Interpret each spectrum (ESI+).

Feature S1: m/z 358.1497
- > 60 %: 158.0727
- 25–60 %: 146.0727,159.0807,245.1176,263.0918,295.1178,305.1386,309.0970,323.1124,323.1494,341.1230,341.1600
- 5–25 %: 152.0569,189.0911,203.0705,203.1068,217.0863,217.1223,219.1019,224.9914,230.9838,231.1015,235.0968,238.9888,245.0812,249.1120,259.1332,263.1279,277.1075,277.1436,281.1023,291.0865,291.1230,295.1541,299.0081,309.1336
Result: C16H24NO8+; most likely C16H20O8 as [M+NH4]+. No structure assigned. Estimated probability 0.96. Observed at 5.3 min.
Peaks: 146.0727 = C10H10O+•; 158.0727 = C11H10O+•; 159.0807 = C11H11O+ (loss of C5H13NO7); 189.0911 = C12H13O2+ (loss of C4H11NO6); 203.1068 = C13H15O2+ (loss of C3H9NO6); 217.0863 = C13H13O3+ (loss of C3H11NO5); 217.1223 = C14H17O2+ (loss of C2H7NO6); 219.1019 = C13H15O3+ (loss of C3H9NO5); 231.1015 = C14H15O3+ (loss of C2H9NO5); 235.0968 = C13H15O4+ (loss of C3H9NO4); 245.0812 = C14H13O4+ (loss of C2H11NO4); 245.1176 = C15H17O3+ (loss of CH7NO5); 249.1120 = C14H17O4+ (loss of C2H7NO4); 263.0918 = C14H15O5+ (loss of C2H9NO3); 263.1279 = C15H19O4+ (loss of CH5NO4); 277.1075 = C15H17O5+ (loss of CH7NO3); 281.1023 = C14H17O6+ (loss of C2H7NO2); 291.0865 = C15H15O6+ (loss of CH9NO2); 295.1178 = C15H19O6+ (loss of CH5NO2); 309.0970 = C15H17O7+ (loss of CH7NO)

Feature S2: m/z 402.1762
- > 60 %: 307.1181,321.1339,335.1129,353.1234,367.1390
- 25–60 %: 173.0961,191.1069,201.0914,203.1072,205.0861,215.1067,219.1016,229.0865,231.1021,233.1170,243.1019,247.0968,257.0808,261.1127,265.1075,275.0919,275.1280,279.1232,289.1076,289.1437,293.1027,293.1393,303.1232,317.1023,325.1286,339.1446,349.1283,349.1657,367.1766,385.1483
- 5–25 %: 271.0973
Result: C18H28NO9+; most likely C18H24O9 as [M+NH4]+. No structure assigned. Estimated probability 0.98. Observed at 5.3 min.
Peaks: 173.0961 = C12H13O+; 191.1069 = C12H15O2+; 201.0914 = C13H13O2+; 203.1072 = C13H15O2+ (loss of C5H13NO7); 205.0861 = C12H13O3+ (loss of C6H15NO6); 215.1067 = C14H15O2+ (loss of C4H13NO7); 219.1016 = C13H15O3+ (loss of C5H13NO6); 243.1019 = C15H15O3+ (loss of C3H13NO6); 257.0808 = C15H13O4+ (loss of C3H15NO5); 261.1127 = C15H17O4+ (loss of C3H11NO5); 265.1075 = C14H17O5+ (loss of C4H11NO4); 271.0973 = C16H15O4+ (loss of C2H13NO5); 275.0919 = C15H15O5+ (loss of C3H13NO4); 275.1280 = C16H19O4+ (loss of C2H9NO5); 279.1232 = C15H19O5+ (loss of C3H9NO4); 289.1076 = C16H17O5+ (loss of C2H11NO4); 289.1437 = C17H21O4+ (loss of CH7NO5); 293.1027 = C15H17O6+ (loss of C3H11NO3); 293.1393 = C16H21O5+ (loss of C2H7NO4); 303.1232 = C17H19O5+ (loss of CH9NO4); 307.1181 = C16H19O6+ (loss of C2H9NO3); 317.1023 = C17H17O6+ (loss of CH11NO3); 321.1339 = C17H21O6+ (loss of CH7NO3); 325.1286 = C16H21O7+ (loss of C2H7NO2); 335.1129 = C17H19O7+ (loss of CH9NO2); 339.1446 = C17H23O7+ (loss of CH5NO2); 353.1234 = C17H21O8+ (loss of CH7NO); 367.1390 = C18H23O8+ (loss of H2O + NH3)

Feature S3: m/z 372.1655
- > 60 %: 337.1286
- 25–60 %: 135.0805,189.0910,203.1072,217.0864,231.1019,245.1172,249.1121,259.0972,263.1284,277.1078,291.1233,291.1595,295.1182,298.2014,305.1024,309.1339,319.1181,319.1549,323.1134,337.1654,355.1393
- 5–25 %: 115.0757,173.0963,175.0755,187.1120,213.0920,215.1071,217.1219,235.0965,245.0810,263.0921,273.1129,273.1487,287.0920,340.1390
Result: C17H26NO8+; most likely C17H22O8 as [M+NH4]+. No structure assigned. Estimated probability 0.98. Observed at 5.3 min.
Peaks: 115.0757 = C6H11O2+; 135.0805 = C9H11O+; 173.0963 = C12H13O+ (loss of C5H13NO7); 175.0755 = C11H11O2+ (loss of C6H15NO6); 187.1120 = C13H15O+ (loss of C4H11NO7); 189.0910 = C12H13O2+ (loss of C5H13NO6); 203.1072 = C13H15O2+ (loss of C4H11NO6); 213.0920 = C14H13O2+ (loss of C3H13NO6); 215.1071 = C14H15O2+ (loss of C3H11NO6); 231.1019 = C14H15O3+ (loss of C3H11NO5); 235.0965 = C13H15O4+ (loss of C4H11NO4); 245.0810 = C14H13O4+ (loss of C3H13NO4); 245.1172 = C15H17O3+ (loss of C2H9NO5); 249.1121 = C14H17O4+ (loss of C3H9NO4); 259.0972 = C15H15O4+ (loss of C2H11NO4); 263.0921 = C14H15O5+ (loss of C3H11NO3); 263.1284 = C15H19O4+ (loss of C2H7NO4); 273.1129 = C16H17O4+ (loss of CH9NO4); 277.1078 = C15H17O5+ (loss of C2H9NO3); 287.0920 = C16H15O5+ (loss of CH11NO3); 291.1233 = C16H19O5+ (loss of CH7NO3); 295.1182 = C15H19O6+ (loss of C2H7NO2); 305.1024 = C16H17O6+ (loss of CH9NO2); 309.1339 = C16H21O6+ (loss of CH5NO2); 319.1181 = C17H19O6+ (loss of 2 H2O + NH3); 323.1134 = C16H19O7+ (loss of CH7NO); 337.1286 = C17H21O7+ (loss of H2O + NH3); 355.1393 = C17H23O8+ (loss of NH3)

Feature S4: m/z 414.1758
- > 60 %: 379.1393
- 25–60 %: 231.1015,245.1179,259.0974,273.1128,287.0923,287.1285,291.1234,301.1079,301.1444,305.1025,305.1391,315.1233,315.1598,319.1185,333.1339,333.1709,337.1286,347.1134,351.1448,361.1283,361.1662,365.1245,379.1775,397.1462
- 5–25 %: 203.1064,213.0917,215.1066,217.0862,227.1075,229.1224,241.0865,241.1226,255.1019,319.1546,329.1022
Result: C19H28NO9+; most likely C19H24O9 as [M+NH4]+. No structure assigned. Estimated probability 0.99. Observed at 5.3 min.
Peaks: 203.1064 = C13H15O2+; 213.0917 = C14H13O2+; 215.1066 = C14H15O2+ (loss of C5H13NO7); 217.0862 = C13H13O3+ (loss of C6H15NO6); 227.1075 = C15H15O2+ (loss of C4H13NO7); 229.1224 = C15H17O2+ (loss of C4H11NO7); 231.1015 = C14H15O3+ (loss of C5H13NO6); 241.1226 = C16H17O2+ (loss of C3H11NO7); 245.1179 = C15H17O3+ (loss of C4H11NO6); 255.1019 = C16H15O3+ (loss of C3H13NO6); 273.1128 = C16H17O4+ (loss of C3H11NO5); 287.0923 = C16H15O5+ (loss of C3H13NO4); 287.1285 = C17H19O4+ (loss of C2H9NO5); 291.1234 = C16H19O5+ (loss of C3H9NO4); 301.1079 = C17H17O5+ (loss of C2H11NO4); 301.1444 = C18H21O4+ (loss of CH7NO5); 305.1025 = C16H17O6+ (loss of C3H11NO3); 305.1391 = C17H21O5+ (loss of C2H7NO4); 315.1233 = C18H19O5+ (loss of CH9NO4); 319.1185 = C17H19O6+ (loss of C2H9NO3); 319.1546 = C18H23O5+ (loss of CH5NO4); 329.1022 = C18H17O6+ (loss of CH11NO3); 333.1339 = C18H21O6+ (loss of CH7NO3); 337.1286 = C17H21O7+ (loss of C2H7NO2); 347.1134 = C18H19O7+ (loss of CH9NO2); 351.1448 = C18H23O7+ (loss of CH5NO2); 365.1245 = C18H21O8+ (loss of CH7NO); 379.1393 = C19H23O8+ (loss of H2O + NH3)

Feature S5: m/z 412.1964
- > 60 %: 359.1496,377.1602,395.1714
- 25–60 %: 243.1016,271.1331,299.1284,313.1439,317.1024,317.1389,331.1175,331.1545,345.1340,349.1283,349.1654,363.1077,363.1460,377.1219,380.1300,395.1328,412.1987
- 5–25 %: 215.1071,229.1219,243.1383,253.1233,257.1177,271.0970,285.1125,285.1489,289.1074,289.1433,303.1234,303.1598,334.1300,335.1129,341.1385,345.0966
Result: Composition C20H30NO8+; not identified further. Estimated probability 1.00. Observed at 5.3 min.
Peaks: 215.1071 = C14H15O2+ (loss of C6H15NO6); 243.1383 = C16H19O2+ (loss of C4H11NO6); 253.1233 = C17H17O2+ (loss of C3H13NO6); 271.1331 = C17H19O3+ (loss of C3H11NO5); 285.1125 = C17H17O4+ (loss of C3H13NO4); 285.1489 = C18H21O3+ (loss of C2H9NO5); 299.1284 = C18H19O4+ (loss of C2H11NO4); 303.1234 = C17H19O5+ (loss of C3H11NO3); 303.1598 = C18H23O4+ (loss of C2H7NO4); 313.1439 = C19H21O4+ (loss of CH9NO4); 317.1024 = C17H17O6+ (loss of C3H13NO2); 317.1389 = C18H21O5+ (loss of C2H9NO3); 331.1545 = C19H23O5+ (loss of CH7NO3); 334.1300 = C17H20NO6+ (loss of C3H10O2); 335.1129 = C17H19O7+ (loss of C3H11NO); 341.1385 = C20H21O5+ (loss of H9NO3); 345.1340 = C19H21O6+ (loss of CH9NO2); 349.1654 = C19H25O6+ (loss of CH5NO2); 359.1496 = C20H23O6+ (loss of 2 H2O + NH3); 363.1460 = C19H23O7+ (loss of CH7NO); 377.1602 = C20H25O7+ (loss of H2O + NH3); 395.1714 = C20H27O8+ (loss of NH3); 412.1987 = precursor

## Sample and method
Source given for the study: environmental samples
Acquired on: Q Exactive
Study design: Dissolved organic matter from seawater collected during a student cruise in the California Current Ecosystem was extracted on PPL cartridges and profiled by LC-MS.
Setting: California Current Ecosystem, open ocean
Material: seawater dissolved organic matter
Extract: solid-phase extraction, PPL cartridge
Dataset: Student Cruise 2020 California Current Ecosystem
